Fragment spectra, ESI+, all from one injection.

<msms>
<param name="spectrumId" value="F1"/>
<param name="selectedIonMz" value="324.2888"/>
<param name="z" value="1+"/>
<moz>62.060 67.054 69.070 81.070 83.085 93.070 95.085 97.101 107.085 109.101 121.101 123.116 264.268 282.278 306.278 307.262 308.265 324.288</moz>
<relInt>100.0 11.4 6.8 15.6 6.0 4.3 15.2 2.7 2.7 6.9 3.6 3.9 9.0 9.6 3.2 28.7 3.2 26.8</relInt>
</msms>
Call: Composition C20H38NO2+; not identified further. Likely class: Organonitrogen compounds. Observed at 395 s.
Peaks:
324.288 precursor
307.262 C20H35O2+ (loss of NH3)
282.278 C18H36NO+ (loss of C2H2O)
264.268 C18H34N+ (loss of C2H4O2)
109.101 C8H13+
95.085 C7H11+
93.070 C7H9+
83.085 C6H11+
81.070 C6H9+
69.070 C5H9+
67.054 C5H7+
62.060 C2H8NO+

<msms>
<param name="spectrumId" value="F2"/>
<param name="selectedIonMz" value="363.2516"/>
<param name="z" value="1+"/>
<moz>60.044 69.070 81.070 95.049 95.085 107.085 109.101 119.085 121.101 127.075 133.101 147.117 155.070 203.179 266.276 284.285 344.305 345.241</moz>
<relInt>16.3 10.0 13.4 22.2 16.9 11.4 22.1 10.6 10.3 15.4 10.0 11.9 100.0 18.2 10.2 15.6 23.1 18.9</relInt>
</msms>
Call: Composition C22H35O4+; not identified further. Likely class: Prenol lipids. Observed at 395 s.
Peaks:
345.241 C22H33O3+ (loss of H2O)
203.179 C15H23+
155.070 C8H11O3+
147.117 C11H15+
133.101 C10H13+
127.075 C7H11O2+
119.085 C9H11+
109.101 C8H13+
107.085 C8H11+
95.085 C7H11+
95.049 C6H7O+
81.070 C6H9+
69.070 C5H9+

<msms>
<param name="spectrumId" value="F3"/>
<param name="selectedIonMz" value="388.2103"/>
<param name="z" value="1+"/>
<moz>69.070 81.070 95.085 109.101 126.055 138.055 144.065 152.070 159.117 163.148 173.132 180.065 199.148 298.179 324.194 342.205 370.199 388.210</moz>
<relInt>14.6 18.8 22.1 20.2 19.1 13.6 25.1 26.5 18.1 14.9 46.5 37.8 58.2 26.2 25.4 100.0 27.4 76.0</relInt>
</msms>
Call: Ion C22H30NO5+, likely [M+H]+ of C22H29NO5; structure open. Observed at 395 s.
Peaks:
388.210 precursor
370.199 C22H28NO4+ (loss of H2O)
342.205 C21H28NO3+ (loss of CH2O2)
324.194 C21H26NO2+ (loss of CH2O2 + H2O)
298.179 C19H24NO2+ (loss of C3H6O3)
199.148 C15H19+
180.065 C9H10NO3+
173.132 C13H17+
163.148 C12H19+
159.117 C12H15+
152.070 C8H10NO2+
144.065 C6H10NO3+
138.055 C7H8NO2+
126.055 C6H8NO2+
109.101 C8H13+
95.085 C7H11+
81.070 C6H9+
69.070 C5H9+

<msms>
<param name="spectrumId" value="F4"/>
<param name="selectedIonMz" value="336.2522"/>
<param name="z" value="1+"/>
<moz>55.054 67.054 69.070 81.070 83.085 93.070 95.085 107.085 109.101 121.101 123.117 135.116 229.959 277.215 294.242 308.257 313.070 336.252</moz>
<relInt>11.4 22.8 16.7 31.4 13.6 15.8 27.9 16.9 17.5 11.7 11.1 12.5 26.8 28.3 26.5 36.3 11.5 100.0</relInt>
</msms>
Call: Composition C20H34NO3+; not identified further. Observed at 397 s.
Peaks:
336.252 precursor
308.257 C19H34NO2+ (loss of CO)
294.242 C18H32NO2+ (loss of C2H2O)
277.215 C18H29O2+ (loss of C2H5NO)
135.116 C10H15+
123.117 C9H15+
109.101 C8H13+
107.085 C8H11+
95.085 C7H11+
93.070 C7H9+
83.085 C6H11+
81.070 C6H9+
69.070 C5H9+
67.054 C5H7+
55.054 C4H7+

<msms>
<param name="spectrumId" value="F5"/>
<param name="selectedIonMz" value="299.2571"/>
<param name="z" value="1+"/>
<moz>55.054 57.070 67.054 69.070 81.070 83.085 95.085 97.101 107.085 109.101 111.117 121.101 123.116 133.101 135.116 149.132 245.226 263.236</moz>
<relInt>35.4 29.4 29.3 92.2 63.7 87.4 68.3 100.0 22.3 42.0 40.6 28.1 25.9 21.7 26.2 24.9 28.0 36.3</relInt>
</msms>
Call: Composition C18H35O3+; not identified further. Observed at 397 s.
Peaks:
263.236 C18H31O+ (loss of 2 H2O)
245.226 C18H29+ (loss of 3 H2O)
149.132 C11H17+
135.116 C10H15+
133.101 C10H13+
123.116 C9H15+
111.117 C8H15+
109.101 C8H13+
107.085 C8H11+
97.101 C7H13+
95.085 C7H11+
83.085 C6H11+
81.070 C6H9+
69.070 C5H9+
67.054 C5H7+
57.070 C4H9+
55.054 C4H7+

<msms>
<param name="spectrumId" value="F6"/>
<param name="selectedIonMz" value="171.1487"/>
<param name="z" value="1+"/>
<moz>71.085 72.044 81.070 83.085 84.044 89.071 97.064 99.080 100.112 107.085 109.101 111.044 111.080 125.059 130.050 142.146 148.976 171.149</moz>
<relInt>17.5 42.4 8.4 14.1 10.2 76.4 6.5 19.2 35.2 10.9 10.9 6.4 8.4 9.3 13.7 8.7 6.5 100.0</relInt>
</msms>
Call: Ion C9H19N2O+, likely [M+H]+ of C9H18N2O; structure open. Observed at 401 s.
Peaks:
171.149 precursor
111.080 C7H11O+ (loss of C2H8N2)
109.101 C8H13+ (loss of CH6N2O)
107.085 C8H11+ (loss of CH8N2O)
100.112 C6H14N+ (loss of C3H5NO)
99.080 C6H11O+ (loss of C3H8N2)
97.064 C6H9O+ (loss of C3H10N2)
89.071 C3H9N2O+ (loss of C6H10)
84.044 C4H6NO+ (loss of C5H13N)
83.085 C6H11+ (loss of C3H8N2O)
81.070 C6H9+ (loss of C3H10N2O)
72.044 C3H6NO+ (loss of C6H13N)
71.085 C5H11+
Possible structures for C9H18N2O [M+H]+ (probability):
1-Cyclohexyl-3-ethylurea, CCNC(=O)NC1CCCCC1 (0.05)
3-Cyclohexyl-1,1-dimethylurea, CN(C)C(=O)NC1CCCCC1 (0.05)
other (0.90)

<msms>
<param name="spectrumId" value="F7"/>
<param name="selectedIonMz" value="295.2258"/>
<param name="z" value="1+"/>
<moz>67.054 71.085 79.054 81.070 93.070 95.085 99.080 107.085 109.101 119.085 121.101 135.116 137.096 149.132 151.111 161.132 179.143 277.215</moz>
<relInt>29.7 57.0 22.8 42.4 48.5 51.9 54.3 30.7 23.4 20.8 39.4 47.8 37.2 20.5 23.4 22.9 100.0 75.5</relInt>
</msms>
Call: Lipid FA 18:3;O (C18H30O3, [M+H]+), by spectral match. Class: fatty acid. Observed at 402 s.
Peaks:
277.215 C18H29O2+ (loss of H2O)
179.143 C12H19O+
161.132 C12H17+
151.111 C10H15O+
149.132 C11H17+
137.096 C9H13O+
135.116 C10H15+
119.085 C9H11+
109.101 C8H13+
107.085 C8H11+
99.080 C6H11O+
95.085 C7H11+
93.070 C7H9+
81.070 C6H9+
79.054 C6H7+
71.085 C5H11+
67.054 C5H7+

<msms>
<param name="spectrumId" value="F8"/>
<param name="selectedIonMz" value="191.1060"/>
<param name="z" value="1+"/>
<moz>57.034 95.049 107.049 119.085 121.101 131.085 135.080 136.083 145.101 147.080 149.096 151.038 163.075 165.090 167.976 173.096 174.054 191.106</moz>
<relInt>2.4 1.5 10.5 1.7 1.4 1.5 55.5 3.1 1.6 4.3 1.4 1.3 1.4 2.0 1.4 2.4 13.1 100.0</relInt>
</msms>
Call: Composition C12H15O2+; not identified further. Observed at 404 s.
Peaks:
191.106 precursor
173.096 C12H13O+ (loss of H2O)
147.080 C10H11O+ (loss of C2H4O)
135.080 C9H11O+ (loss of C3H4O)
107.049 C7H7O+ (loss of C5H8O)
57.034 C3H5O+

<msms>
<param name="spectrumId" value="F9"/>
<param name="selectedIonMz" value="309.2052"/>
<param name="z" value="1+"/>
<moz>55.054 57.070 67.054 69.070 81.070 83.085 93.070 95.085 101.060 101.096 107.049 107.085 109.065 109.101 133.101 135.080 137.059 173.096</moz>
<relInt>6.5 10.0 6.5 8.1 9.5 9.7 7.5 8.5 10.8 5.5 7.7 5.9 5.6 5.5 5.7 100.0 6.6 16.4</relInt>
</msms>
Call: Tentative composition C18H29O4+. Observed at 405 s.
Peaks:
137.059 C8H9O2+
135.080 C9H11O+
133.101 C10H13+
109.101 C8H13+
109.065 C7H9O+
107.085 C8H11+
107.049 C7H7O+
101.096 C6H13O+
101.060 C5H9O2+
95.085 C7H11+
93.070 C7H9+
83.085 C6H11+
81.070 C6H9+
69.070 C5H9+
67.054 C5H7+
57.070 C4H9+
55.054 C4H7+

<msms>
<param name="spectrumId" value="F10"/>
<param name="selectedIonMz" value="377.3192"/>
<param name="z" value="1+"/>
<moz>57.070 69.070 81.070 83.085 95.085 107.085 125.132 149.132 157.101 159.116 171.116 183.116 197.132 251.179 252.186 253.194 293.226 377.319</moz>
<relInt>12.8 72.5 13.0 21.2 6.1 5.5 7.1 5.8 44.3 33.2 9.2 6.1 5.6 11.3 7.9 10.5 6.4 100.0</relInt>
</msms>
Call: Composition C28H41+; not identified further. Observed at 406 s.
Peaks:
377.319 precursor
293.226 C22H29+ (loss of C6H12)
253.194 C19H25+
252.186 C19H24+•
251.179 C19H23+
197.132 C15H17+
183.116 C14H15+
171.116 C13H15+
159.116 C12H15+
157.101 C12H13+
149.132 C11H17+
125.132 C9H17+
107.085 C8H11+
95.085 C7H11+
83.085 C6H11+
81.070 C6H9+
69.070 C5H9+
57.070 C4H9+

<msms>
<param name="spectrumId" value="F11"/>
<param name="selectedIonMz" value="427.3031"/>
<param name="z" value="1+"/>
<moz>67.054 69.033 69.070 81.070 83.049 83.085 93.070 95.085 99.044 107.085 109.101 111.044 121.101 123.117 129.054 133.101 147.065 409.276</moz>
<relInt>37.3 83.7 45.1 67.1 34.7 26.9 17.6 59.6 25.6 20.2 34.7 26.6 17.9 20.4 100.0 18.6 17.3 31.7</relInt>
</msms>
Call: Composition C24H43O6+; not identified further. Likely class: Fatty Acyls. Observed at 407 s.
Peaks:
147.065 C6H11O4+
133.101 C10H13+
129.054 C6H9O3+
123.117 C9H15+
111.044 C6H7O2+
109.101 C8H13+
107.085 C8H11+
99.044 C5H7O2+
95.085 C7H11+
93.070 C7H9+
83.085 C6H11+
83.049 C5H7O+
81.070 C6H9+
69.070 C5H9+
69.033 C4H5O+
67.054 C5H7+
Possible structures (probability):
CCCCCC=CCC=CCCCCCCCC(=O)OC(CO)C1OCC(O)C1O as [M+H]+ (0.09)
CCCCCCC(O)CC=CCCCCCCCC(=O)OC(CO)C1OCC(O)C1O as [M+H-H2O]+ (0.04)
other (0.87)

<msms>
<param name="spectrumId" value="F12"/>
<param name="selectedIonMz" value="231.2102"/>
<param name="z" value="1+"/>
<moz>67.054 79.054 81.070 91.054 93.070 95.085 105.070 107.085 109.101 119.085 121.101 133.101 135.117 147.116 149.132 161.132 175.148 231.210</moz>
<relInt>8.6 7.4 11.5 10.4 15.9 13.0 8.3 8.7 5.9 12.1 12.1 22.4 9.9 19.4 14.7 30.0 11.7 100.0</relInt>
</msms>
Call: Composition C17H27+; not identified further. Observed at 408 s.
Peaks:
231.210 precursor
175.148 C13H19+ (loss of C4H8)
161.132 C12H17+ (loss of C5H10)
149.132 C11H17+ (loss of C6H10)
147.116 C11H15+ (loss of C6H12)
135.117 C10H15+ (loss of C7H12)
133.101 C10H13+ (loss of C7H14)
119.085 C9H11+
109.101 C8H13+
107.085 C8H11+
105.070 C8H9+
95.085 C7H11+
93.070 C7H9+
91.054 C7H7+
81.070 C6H9+
79.054 C6H7+
67.054 C5H7+

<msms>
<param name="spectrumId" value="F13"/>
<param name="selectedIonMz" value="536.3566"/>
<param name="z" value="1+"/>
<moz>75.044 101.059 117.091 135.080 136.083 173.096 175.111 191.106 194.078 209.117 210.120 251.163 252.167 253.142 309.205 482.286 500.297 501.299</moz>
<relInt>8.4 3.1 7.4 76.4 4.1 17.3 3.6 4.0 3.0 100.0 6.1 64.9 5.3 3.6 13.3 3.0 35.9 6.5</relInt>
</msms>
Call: Ion C30H50NO7+, likely [M+NH4]+ of C30H46O7; structure open. Likely class: Benzene and substituted derivatives. Observed at 410 s.
Peaks:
309.205 C18H29O4+
251.163 C15H23O3+
209.117 C12H17O3+
191.106 C12H15O2+
173.096 C12H13O+
135.080 C9H11O+
117.091 C6H13O2+
75.044 C3H7O2+

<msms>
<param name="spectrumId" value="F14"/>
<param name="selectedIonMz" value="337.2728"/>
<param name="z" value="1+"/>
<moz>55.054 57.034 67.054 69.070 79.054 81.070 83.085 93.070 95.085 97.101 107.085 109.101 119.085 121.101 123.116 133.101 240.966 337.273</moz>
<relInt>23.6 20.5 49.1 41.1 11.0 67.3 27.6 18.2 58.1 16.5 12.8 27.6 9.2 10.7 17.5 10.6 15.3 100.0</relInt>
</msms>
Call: Composition C21H37O3+; not identified further. Observed at 412 s.
Peaks:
337.273 precursor
133.101 C10H13+
123.116 C9H15+
119.085 C9H11+
109.101 C8H13+
107.085 C8H11+
97.101 C7H13+
95.085 C7H11+
93.070 C7H9+
83.085 C6H11+
81.070 C6H9+
79.054 C6H7+
69.070 C5H9+
67.054 C5H7+
57.034 C3H5O+
55.054 C4H7+

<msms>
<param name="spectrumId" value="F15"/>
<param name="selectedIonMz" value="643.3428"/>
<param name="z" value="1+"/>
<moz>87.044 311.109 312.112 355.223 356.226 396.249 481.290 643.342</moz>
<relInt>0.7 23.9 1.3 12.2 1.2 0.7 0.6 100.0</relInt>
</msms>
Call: Ion C34H52NaO10+, likely [M+Na]+ of C34H52O10; structure open. Likely class: Prenol lipids. Observed at 413 s.
Peaks:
643.342 precursor
355.223 C21H32NaO3+
311.109 C13H20NaO7+

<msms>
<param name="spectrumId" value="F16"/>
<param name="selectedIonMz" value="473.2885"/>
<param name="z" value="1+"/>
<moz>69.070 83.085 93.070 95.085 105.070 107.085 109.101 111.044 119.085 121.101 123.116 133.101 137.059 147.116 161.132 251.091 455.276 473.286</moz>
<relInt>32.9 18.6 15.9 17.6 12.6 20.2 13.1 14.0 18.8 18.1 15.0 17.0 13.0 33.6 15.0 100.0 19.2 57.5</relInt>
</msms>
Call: Composition C28H41O6+; not identified further. Observed at 414 s.
Peaks:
473.286 precursor
251.091 C13H15O5+
161.132 C12H17+
147.116 C11H15+
137.059 C8H9O2+
133.101 C10H13+
123.116 C9H15+
119.085 C9H11+
111.044 C6H7O2+
109.101 C8H13+
107.085 C8H11+
105.070 C8H9+
95.085 C7H11+
93.070 C7H9+
83.085 C6H11+
69.070 C5H9+

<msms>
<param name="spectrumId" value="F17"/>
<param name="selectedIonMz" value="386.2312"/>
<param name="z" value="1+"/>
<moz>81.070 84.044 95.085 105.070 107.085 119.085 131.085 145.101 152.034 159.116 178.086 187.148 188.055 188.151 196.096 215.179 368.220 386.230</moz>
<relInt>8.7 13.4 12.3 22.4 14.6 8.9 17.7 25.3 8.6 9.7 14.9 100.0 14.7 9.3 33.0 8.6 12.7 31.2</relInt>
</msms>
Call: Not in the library, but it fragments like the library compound (CC=CC=CC1C=CC2CC(C)CCC2C1(C)C(=O)c1c(O)[nH]c(C(C)O)c1O) offset by -14.0157 = -CH2. Ion C23H32NO4+, neutral C23H31NO4. Probably one CH2 fewer (demethylated form or lower homolog); the site is not known. The formula is firmer than the structure. Observed at 414 s.
Peaks:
386.230 precursor
368.220 C23H30NO3+ (loss of H2O)
196.096 C10H14NO3+
187.148 C14H19+
178.086 C10H12NO2+
159.116 C12H15+
152.034 C7H6NO3+
145.101 C11H13+
131.085 C10H11+
119.085 C9H11+
107.085 C8H11+
105.070 C8H9+
95.085 C7H11+
84.044 C4H6NO+
81.070 C6H9+

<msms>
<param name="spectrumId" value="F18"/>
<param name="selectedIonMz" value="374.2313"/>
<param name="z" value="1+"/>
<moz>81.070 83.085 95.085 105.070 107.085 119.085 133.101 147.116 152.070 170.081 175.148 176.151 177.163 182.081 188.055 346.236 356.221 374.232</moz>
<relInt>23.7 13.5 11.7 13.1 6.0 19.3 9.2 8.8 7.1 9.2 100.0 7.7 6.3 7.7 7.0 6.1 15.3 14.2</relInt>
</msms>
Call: C22H31NO4, [M+H]+: Equisetin or an isomer (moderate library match). CC=CC1C=CC2CC(C)CCC2C1(C)C(O)=C1C(=O)C(CO)N(C)C1=O. Belongs to Organoheterocyclic compounds > Pyrrolidines. Observed at 415 s.
Peaks:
374.232 precursor
356.221 C22H30NO3+ (loss of H2O)
346.236 C21H32NO3+ (loss of CO)
182.081 C9H12NO3+
177.163 C13H21+
175.148 C13H19+
170.081 C8H12NO3+
152.070 C8H10NO2+
147.116 C11H15+
133.101 C10H13+
119.085 C9H11+
105.070 C8H9+
95.085 C7H11+
83.085 C6H11+
81.070 C6H9+

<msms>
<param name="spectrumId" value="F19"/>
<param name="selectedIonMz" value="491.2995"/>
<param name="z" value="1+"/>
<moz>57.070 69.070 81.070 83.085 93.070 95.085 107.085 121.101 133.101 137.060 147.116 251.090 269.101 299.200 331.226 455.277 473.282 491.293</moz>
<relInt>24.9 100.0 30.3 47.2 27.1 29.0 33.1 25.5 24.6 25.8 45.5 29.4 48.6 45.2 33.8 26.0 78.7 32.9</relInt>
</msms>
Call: Composition C28H43O7+; not identified further. Observed at 415 s.
Peaks:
455.277 C28H39O5+ (loss of 2 H2O)
331.226 C21H31O3+
299.200 C20H27O2+
269.101 C13H17O6+
251.090 C13H15O5+
147.116 C11H15+
137.060 C8H9O2+
133.101 C10H13+
107.085 C8H11+
95.085 C7H11+
93.070 C7H9+
83.085 C6H11+
81.070 C6H9+
69.070 C5H9+
57.070 C4H9+

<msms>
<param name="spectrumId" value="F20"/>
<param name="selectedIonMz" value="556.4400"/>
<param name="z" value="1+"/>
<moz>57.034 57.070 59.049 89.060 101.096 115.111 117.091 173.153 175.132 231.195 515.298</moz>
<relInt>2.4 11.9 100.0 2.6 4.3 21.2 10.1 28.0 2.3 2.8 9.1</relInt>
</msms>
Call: Ion C28H62NO9+, likely [M+NH4]+ of C28H58O9; structure open. Observed at 417 s.
Peaks:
173.153 C10H21O2+
117.091 C6H13O2+
115.111 C7H15O+
101.096 C6H13O+
59.049 C3H7O+
57.070 C4H9+
Possible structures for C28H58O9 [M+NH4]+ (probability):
CCCCOCC(C)OCC(C)OCC(C)OCC(C)OCC(C)OCC(C)OCC(C)OCC(C)O (0.49)
CCCCOC(C)COC(C)COC(C)COC(C)COC(C)COC(C)COC(C)COC(C)CO (0.08)
other (0.43)

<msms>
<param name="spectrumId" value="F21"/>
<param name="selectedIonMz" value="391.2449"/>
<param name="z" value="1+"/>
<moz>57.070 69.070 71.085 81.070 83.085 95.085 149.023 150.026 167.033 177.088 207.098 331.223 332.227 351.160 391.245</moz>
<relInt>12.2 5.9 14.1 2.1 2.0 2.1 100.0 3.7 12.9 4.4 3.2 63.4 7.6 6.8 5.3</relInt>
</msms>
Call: Ion C21H36NaO5+, likely [M+Na]+ of C21H36O5; structure open. Observed at 420 s.
Peaks:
391.245 precursor
331.223 C19H32NaO3+ (loss of C2H4O2)
177.088 C9H14NaO2+
167.033 C8H7O4+
149.023 C8H5O3+
71.085 C5H11+
69.070 C5H9+
57.070 C4H9+
Possible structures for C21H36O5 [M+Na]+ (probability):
1,2r-diacetoxy-4r-hydroxy-n-heptadeca-16-yne, C#CCCCCCCCCCCCC(O)CC(COC(C)=O)OC(C)=O (0.10)
[(2R,4R)-2-acetyloxy-1-hydroxyheptadec-16-yn-4-yl] acetate, C#CCCCCCCCCCCCC(CC(CO)OC(C)=O)OC(C)=O (0.10)
1,4r-diacetoxy-2r-hydroxy-n-heptadec-16-yne, C#CCCCCCCCCCCCC(CC(O)COC(C)=O)OC(C)=O (0.04)
other (0.76)

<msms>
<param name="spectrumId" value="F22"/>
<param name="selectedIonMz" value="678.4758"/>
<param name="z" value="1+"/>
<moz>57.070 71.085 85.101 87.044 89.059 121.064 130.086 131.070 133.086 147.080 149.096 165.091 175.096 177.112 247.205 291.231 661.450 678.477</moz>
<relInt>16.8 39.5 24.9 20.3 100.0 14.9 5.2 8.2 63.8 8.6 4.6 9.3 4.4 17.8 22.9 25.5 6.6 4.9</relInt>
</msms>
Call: Composition C35H68NO11+; not identified further. Likely class: Phenol ethers. Observed at 422 s.
Peaks:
678.477 precursor
661.450 C35H65O11+ (loss of NH3)
291.231 C19H31O2+
247.205 C17H27O+
177.112 C8H17O4+
175.096 C8H15O4+
165.091 C10H13O2+
149.096 C10H13O+
147.080 C10H11O+
133.086 C6H13O3+
131.070 C6H11O3+
121.064 C8H9O+
89.059 C4H9O2+
87.044 C4H7O2+
85.101 C6H13+
71.085 C5H11+
57.070 C4H9+

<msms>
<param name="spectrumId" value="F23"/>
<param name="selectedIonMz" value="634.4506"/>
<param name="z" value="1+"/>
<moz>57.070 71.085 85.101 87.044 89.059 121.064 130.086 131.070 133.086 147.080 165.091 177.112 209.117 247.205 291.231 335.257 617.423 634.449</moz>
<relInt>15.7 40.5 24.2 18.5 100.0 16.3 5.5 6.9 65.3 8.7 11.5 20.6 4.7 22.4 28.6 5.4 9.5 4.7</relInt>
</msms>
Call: Composition C33H64NO10+; not identified further. Observed at 422 s.
Peaks:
634.449 precursor
617.423 C33H61O10+ (loss of NH3)
335.257 C21H35O3+
291.231 C19H31O2+
247.205 C17H27O+
209.117 C12H17O3+
177.112 C8H17O4+
165.091 C10H13O2+
147.080 C10H11O+
133.086 C6H13O3+
131.070 C6H11O3+
121.064 C8H9O+
89.059 C4H9O2+
87.044 C4H7O2+
85.101 C6H13+
71.085 C5H11+
57.070 C4H9+

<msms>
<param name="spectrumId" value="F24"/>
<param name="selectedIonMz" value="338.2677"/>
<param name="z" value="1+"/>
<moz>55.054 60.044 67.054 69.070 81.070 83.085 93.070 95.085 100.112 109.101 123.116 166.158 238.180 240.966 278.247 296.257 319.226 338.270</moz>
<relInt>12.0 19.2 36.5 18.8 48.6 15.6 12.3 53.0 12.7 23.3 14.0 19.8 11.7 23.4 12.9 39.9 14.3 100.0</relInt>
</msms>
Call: Composition C20H36NO3+; not identified further. Observed at 423 s.
Peaks:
338.270 precursor
296.257 C18H34NO2+ (loss of C2H2O)
278.247 C18H32NO+ (loss of C2H4O2)
238.180 C14H24NO2+
166.158 C11H20N+
123.116 C9H15+
109.101 C8H13+
100.112 C6H14N+
95.085 C7H11+
93.070 C7H9+
83.085 C6H11+
81.070 C6H9+
69.070 C5H9+
67.054 C5H7+
60.044 C2H6NO+
55.054 C4H7+

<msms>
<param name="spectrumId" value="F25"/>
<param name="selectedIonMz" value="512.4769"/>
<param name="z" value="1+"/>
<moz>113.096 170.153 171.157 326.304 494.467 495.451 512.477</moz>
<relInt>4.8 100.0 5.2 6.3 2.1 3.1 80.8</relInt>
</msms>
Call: Tentative composition C30H62N3O3+. Observed at 424 s.
Peaks:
512.477 precursor
326.304 C20H40NO2+
170.153 C10H20NO+
113.096 C7H13O+

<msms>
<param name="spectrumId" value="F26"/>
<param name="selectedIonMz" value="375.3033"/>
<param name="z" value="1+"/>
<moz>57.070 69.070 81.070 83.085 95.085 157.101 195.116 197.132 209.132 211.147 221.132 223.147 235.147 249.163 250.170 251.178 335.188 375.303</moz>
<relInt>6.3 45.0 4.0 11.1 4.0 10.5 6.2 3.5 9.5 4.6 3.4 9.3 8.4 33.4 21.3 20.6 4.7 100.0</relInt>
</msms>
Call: Composition C28H39+; not identified further. Observed at 424 s.
Peaks:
375.303 precursor
251.178 C19H23+
250.170 C19H22+•
249.163 C19H21+
235.147 C18H19+
223.147 C17H19+
221.132 C17H17+
211.147 C16H19+
209.132 C16H17+
197.132 C15H17+
195.116 C15H15+
157.101 C12H13+
95.085 C7H11+
83.085 C6H11+
81.070 C6H9+
69.070 C5H9+
57.070 C4H9+

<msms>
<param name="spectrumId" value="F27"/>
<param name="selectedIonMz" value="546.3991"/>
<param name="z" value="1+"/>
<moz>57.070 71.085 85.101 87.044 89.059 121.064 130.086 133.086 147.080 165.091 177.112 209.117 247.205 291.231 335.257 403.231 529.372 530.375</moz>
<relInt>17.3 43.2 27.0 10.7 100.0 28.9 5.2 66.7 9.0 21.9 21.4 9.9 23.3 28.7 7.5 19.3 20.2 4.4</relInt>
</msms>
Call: Composition C29H56NO8+; not identified further. Likely class: Benzene and substituted derivatives. Observed at 425 s.
Peaks:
529.372 C29H53O8+ (loss of NH3)
403.231 C20H35O8+
291.231 C19H31O2+
247.205 C17H27O+
209.117 C12H17O3+
165.091 C10H13O2+
147.080 C10H11O+
121.064 C8H9O+
87.044 C4H7O2+
85.101 C6H13+
71.085 C5H11+
57.070 C4H9+

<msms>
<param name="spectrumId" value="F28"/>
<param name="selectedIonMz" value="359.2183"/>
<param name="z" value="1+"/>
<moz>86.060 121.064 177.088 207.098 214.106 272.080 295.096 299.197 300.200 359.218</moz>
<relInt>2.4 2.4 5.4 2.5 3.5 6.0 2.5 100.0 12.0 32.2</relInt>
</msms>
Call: Ion C20H32NaO4+, likely [M+Na]+ of C20H32O4; structure open. Observed at 425 s.
Peaks:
359.218 precursor
299.197 C18H28NaO2+ (loss of C2H4O2)
177.088 C9H14NaO2+
Possible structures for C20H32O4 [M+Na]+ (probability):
8-acetyloxyoctadeca-9,12,15-trienoic acid, CCC=CCC=CCC=CC(CCCCCCC(=O)O)OC(C)=O (0.16)
CC(=O)OC1(C)CCC2C3CCC(CC(=O)O)C(C)C3CCC21C (0.08)
9-acetyloxyoctadeca-10,12,15-trienoic acid, CCC=CCC=CC=CC(CCCCCCCC(=O)O)OC(C)=O (0.08)
CC(=O)OC1CC(C)C2(CCCC(=O)O2)C2(C)CCCC(C)(C)C12 (0.04)
other (0.64)

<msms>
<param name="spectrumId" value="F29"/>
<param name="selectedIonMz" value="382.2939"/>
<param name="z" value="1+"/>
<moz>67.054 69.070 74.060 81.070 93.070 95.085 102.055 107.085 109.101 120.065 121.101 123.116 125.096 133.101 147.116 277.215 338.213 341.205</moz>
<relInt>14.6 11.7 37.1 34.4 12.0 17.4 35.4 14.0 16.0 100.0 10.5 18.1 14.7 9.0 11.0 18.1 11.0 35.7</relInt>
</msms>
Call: Composition C22H40NO4+; not identified further. Likely class: Carboxylic acids and derivatives. Observed at 425 s.
Peaks:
277.215 C18H29O2+
147.116 C11H15+
133.101 C10H13+
125.096 C8H13O+
123.116 C9H15+
120.065 C4H10NO3+
109.101 C8H13+
107.085 C8H11+
102.055 C4H8NO2+
95.085 C7H11+
93.070 C7H9+
81.070 C6H9+
74.060 C3H8NO+
69.070 C5H9+
67.054 C5H7+

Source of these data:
Organism or sample type: Alternaria
Acquired on: Q Exactive
Preparation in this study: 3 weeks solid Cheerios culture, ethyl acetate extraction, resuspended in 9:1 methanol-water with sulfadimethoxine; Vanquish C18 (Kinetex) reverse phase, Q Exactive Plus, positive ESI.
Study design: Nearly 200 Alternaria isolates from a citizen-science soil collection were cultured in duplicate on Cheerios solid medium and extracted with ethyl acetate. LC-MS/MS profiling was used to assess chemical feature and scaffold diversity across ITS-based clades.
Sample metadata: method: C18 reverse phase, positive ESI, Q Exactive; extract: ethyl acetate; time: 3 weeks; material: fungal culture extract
Title: Chemical and Genetic Fungal Diversity
Tags: LCMS, ALTERNARIA
